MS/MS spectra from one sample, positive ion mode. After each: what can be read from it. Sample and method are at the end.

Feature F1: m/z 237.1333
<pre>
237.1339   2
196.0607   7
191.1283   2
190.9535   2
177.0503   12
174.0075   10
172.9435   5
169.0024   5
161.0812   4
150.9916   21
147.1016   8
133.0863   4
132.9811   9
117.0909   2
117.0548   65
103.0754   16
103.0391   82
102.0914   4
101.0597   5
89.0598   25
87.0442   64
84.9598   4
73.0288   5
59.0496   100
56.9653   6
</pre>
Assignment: C10H21O6+; most likely C10H20O6 as [M+H]+. No structure assigned. RT 97 s.
Candidates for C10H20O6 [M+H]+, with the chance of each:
- 10% methyl 2-[2-[2-(2-methoxyethoxy)ethoxy]ethoxy]acetate, COCCOCCOCCOCC(=O)OC
- 5% 2-[2-(2-methoxyethoxy)ethoxy]ethyl 2-methoxyacetate, COCCOCCOCCOC(=O)COC
- 85% not listed

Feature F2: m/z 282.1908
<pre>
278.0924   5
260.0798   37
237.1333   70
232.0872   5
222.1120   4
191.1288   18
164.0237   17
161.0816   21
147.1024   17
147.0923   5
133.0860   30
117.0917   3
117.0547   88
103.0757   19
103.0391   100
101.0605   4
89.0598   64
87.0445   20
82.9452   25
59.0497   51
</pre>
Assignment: C12H28NO6+; most likely C12H24O6 as [M+NH4]+. No structure assigned. Class: Carboxylic acids and derivatives. RT 97 s.

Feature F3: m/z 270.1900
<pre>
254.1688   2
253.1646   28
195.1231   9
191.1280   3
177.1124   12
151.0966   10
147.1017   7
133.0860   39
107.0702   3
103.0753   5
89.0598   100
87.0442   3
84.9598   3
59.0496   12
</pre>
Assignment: C11H28NO6+; most likely C11H24O6 as [M+NH4]+. No structure assigned. Class: Organooxygen compounds. RT 90 s.
Candidates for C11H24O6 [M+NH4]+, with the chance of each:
- 10% CC(CO)OCCOCCOCCOCCO (in silico)
- 10% CC(O)COCCOCCOCCOCCO
- 7% 2,5,8,11,14-Pentaoxahexadecan-16-ol, COCCOCCOCCOCCOCCO
- 73% not listed

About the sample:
Source given for the study: environmental samples
Mass spectrometer: Q Exactive
Preparation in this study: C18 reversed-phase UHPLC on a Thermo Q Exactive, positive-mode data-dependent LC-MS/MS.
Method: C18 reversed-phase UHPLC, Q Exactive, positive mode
Data set: EMP 500 Metabolomics
MassIVE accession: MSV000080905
